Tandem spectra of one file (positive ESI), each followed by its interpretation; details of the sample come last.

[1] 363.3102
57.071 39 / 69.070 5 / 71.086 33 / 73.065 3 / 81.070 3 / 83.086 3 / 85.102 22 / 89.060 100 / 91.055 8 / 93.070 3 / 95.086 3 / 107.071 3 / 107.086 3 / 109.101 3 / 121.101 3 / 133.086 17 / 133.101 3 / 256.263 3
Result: C20H42O5, [M+H]+: 3,6,9,12-Tetraoxatetracosan-1-ol or an isomer (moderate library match). CCCCCCCCCCCCOCCOCCOCCOCCO Chain isomers are possible. RT 6.8 min.
Assigned peaks: m/z 57.071 C4H9+; m/z 69.070 C5H9+; m/z 71.086 C5H11+; m/z 73.065 C4H9O+; m/z 83.086 C6H11+; m/z 85.102 C6H13+; m/z 107.071 C4H11O3+

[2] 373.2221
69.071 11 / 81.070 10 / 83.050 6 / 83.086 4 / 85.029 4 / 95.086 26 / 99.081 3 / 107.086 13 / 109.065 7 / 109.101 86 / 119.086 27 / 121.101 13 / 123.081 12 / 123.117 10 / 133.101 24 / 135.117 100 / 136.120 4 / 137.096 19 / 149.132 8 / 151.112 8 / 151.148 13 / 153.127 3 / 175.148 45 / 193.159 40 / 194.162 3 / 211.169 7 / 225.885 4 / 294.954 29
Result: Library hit: CC1=C(CCC(C)OC2OC(CO)C(O)C(O)C2O)C(C)(C)CC(=O)C1; C19H32O7; [M+H]+. Regioisomers cannot be ruled out by MS2. RT 2.4 min.
Assigned peaks: m/z 81.070 C6H9+; m/z 83.050 C5H7O+; m/z 83.086 C6H11+; m/z 85.029 C4H5O2+; m/z 95.086 C7H11+; m/z 107.086 C8H11+; m/z 109.065 C7H9O+; m/z 109.101 C8H13+; m/z 119.086 C9H11+; m/z 123.081 C8H11O+; m/z 123.117 C9H15+; m/z 137.096 C9H13O+; m/z 149.132 C11H17+; m/z 151.112 C10H15O+; m/z 151.148 C11H19+; m/z 153.127 C10H17O+; m/z 175.148 C13H19+ loss of C6H14O7; m/z 193.159 C13H21O+ loss of C6H12O6; m/z 211.169 C13H23O2+ loss of C6H10O5

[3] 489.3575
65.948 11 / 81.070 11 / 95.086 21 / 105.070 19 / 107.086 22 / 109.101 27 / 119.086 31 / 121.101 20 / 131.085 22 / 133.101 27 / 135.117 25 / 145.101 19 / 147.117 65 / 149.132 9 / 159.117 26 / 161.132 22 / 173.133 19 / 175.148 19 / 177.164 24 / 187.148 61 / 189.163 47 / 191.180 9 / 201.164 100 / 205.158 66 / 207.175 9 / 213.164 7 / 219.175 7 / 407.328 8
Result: Tentative: euscaphic acid (C30H48O5, [M+H]+), CC1CCC2(C(=O)O)CCC3(C)C(=CCC4C5(C)CC(O)C(O)C(C)(C)C5CCC43C)C2C1(C)O, or a close isomer. The isomer arjunic acid (CC1(C)CCC2(C(=O)O)CCC3(C)C(=CCC4C5(C)CC(O)C(O)C(C)(C)C5CCC43C)C2C1O) fits about as well. RT 4.7 min.
Assigned peaks: m/z 105.070 C8H9+; m/z 107.086 C8H11+; m/z 109.101 C8H13+; m/z 119.086 C9H11+; m/z 131.085 C10H11+; m/z 145.101 C11H13+; m/z 147.117 C11H15+; m/z 149.132 C11H17+; m/z 159.117 C12H15+; m/z 161.132 C12H17+; m/z 173.133 C13H17+; m/z 175.148 C13H19+; m/z 177.164 C13H21+; m/z 187.148 C14H19+; m/z 189.163 C14H21+; m/z 191.180 C14H23+; m/z 201.164 C15H21+; m/z 205.158 C14H21O+; m/z 207.175 C14H23O+; m/z 213.164 C16H21+; m/z 219.175 C15H23O+

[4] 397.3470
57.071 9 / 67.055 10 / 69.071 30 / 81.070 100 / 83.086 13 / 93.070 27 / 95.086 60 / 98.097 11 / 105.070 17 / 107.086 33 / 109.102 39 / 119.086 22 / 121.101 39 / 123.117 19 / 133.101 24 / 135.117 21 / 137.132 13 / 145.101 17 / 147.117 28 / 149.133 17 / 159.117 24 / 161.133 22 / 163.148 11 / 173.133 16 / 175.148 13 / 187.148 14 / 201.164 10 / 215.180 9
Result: [M+H]+ of ergocalciferol (C28H44O); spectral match. C=C1CCC(O)CC1=CC=C1CCCC2(C)C1CCC2C(C)C=CC(C)C(C)C Stereochemistry is not determined. RT 7.9 min.
Assigned peaks: m/z 57.071 C4H9+; m/z 67.055 C5H7+; m/z 69.071 C5H9+; m/z 81.070 C6H9+; m/z 83.086 C6H11+; m/z 93.070 C7H9+; m/z 95.086 C7H11+; m/z 105.070 C8H9+; m/z 107.086 C8H11+; m/z 109.102 C8H13+; m/z 119.086 C9H11+; m/z 123.117 C9H15+; m/z 145.101 C11H13+; m/z 147.117 C11H15+; m/z 149.133 C11H17+; m/z 159.117 C12H15+; m/z 161.133 C12H17+; m/z 173.133 C13H17+; m/z 175.148 C13H19+; m/z 187.148 C14H19+; m/z 201.164 C15H21+ loss of C13H24O; m/z 215.180 C16H23+ loss of C12H22O

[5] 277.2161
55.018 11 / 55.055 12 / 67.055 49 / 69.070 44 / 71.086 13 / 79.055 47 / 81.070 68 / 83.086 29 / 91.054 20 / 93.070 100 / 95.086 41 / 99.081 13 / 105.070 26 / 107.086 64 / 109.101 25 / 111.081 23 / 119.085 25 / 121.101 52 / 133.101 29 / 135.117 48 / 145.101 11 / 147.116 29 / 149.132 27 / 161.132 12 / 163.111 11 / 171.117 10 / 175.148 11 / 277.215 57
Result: [M+H-H2O]+ of FA 18:3;O, C18H30O3; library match, given at the level the spectrum supports. Only the carbons, unsaturation and extra oxygens of the chain are known. RT 3.6 min.
Assigned peaks: m/z 55.018 C3H3O+; m/z 55.055 C4H7+; m/z 67.055 C5H7+; m/z 69.070 C5H9+; m/z 71.086 C5H11+; m/z 79.055 C6H7+ loss of C12H22O2; m/z 81.070 C6H9+ loss of C12H20O2; m/z 83.086 C6H11+ loss of C12H18O2; m/z 91.054 C7H7+ loss of C11H22O2; m/z 93.070 C7H9+ loss of C11H20O2; m/z 95.086 C7H11+ loss of C11H18O2; m/z 99.081 C6H11O+ loss of C12H18O; m/z 105.070 C8H9+ loss of C10H20O2; m/z 107.086 C8H11+ loss of C10H18O2; m/z 109.101 C8H13+ loss of C10H16O2; m/z 111.081 C7H11O+ loss of C11H18O; m/z 119.085 C9H11+ loss of C9H18O2; m/z 145.101 C11H13+ loss of C7H16O2; m/z 147.116 C11H15+ loss of C7H14O2; m/z 149.132 C11H17+ loss of C7H12O2; m/z 161.132 C12H17+ loss of C6H12O2; m/z 163.111 C11H15O+ loss of C7H14O; m/z 277.215 C18H29O2+ (precursor)

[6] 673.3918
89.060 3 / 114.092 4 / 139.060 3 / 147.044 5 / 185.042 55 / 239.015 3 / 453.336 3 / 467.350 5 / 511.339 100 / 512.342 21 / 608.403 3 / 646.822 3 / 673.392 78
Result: [M+Na]+ of Rosamultin (C36H58O10); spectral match. CC1CCC2(C(=O)OC3OC(CO)C(O)C(O)C3O)CCC3(C)C(=CCC4C5(C)CC(O)C(O)C(C)(C)C5CCC43C)C2C1(C)O The spectrum does not separate it from Glucopyranose, 1-O-[(2alpha,3beta,5xi,9xi,18xi,19alpha)-2,3,19-trihydroxy-28-oxoolean-12-en-28-yl]- (CC1(C)CCC2(C(=O)OC3OC(CO)C(O)C(O)C3O)CCC3(C)C(=CCC4C5(C)CC(O)C(O)C(C)(C)C5CCC43C)C2C1O). RT 3.4 min.
Assigned peaks: m/z 185.042 C6H10NaO5+; m/z 467.350 C29H48NaO3+; m/z 511.339 C30H48NaO5+ loss of C6H10O5; m/z 673.392 C36H58NaO10+ (precursor)

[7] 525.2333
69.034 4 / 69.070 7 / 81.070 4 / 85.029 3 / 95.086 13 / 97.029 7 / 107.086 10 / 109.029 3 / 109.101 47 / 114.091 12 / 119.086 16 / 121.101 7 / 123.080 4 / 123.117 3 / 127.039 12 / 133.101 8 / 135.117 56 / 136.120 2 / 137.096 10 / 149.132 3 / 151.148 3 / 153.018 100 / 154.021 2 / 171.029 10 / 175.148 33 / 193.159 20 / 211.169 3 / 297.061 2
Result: Level 2: C26H36O11 | [M+H]+ | CC1=C(CCC(C)OC2OC(COC(=O)c3cc(O)c(O)c(O)c3)C(O)C(O)C2O)C(C)(C)CC(=O)C1 Could also be CC1=CC(=O)CC(C)(C)C1CCC(C)OC1OC(COC(=O)c2cc(O)c(O)c(O)c2)C(O)C(O)C1O. RT 2.5 min.
Assigned peaks: m/z 81.070 C6H9+; m/z 85.029 C4H5O2+; m/z 95.086 C7H11+; m/z 97.029 C5H5O2+; m/z 107.086 C8H11+; m/z 109.029 C6H5O2+; m/z 109.101 C8H13+; m/z 119.086 C9H11+; m/z 123.080 C8H11O+; m/z 123.117 C9H15+; m/z 127.039 C6H7O3+; m/z 137.096 C9H13O+; m/z 149.132 C11H17+; m/z 151.148 C11H19+; m/z 153.018 C7H5O4+; m/z 171.029 C7H7O5+; m/z 175.148 C13H19+; m/z 193.159 C13H21O+; m/z 211.169 C13H23O2+; m/z 297.061 C13H13O8+

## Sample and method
Sample origin: Euphorbiaceae
Mass spectrometer: Q-Exactive Plus
Preparation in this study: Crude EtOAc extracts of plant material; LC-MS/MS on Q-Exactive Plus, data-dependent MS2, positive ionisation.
Setting: New Caledonia
Material: plant crude extract
Method: Q-Exactive Plus, ddMS2, positive mode
Extract: ethyl acetate
Data set: New Caledonian Euphorbiaceae part2
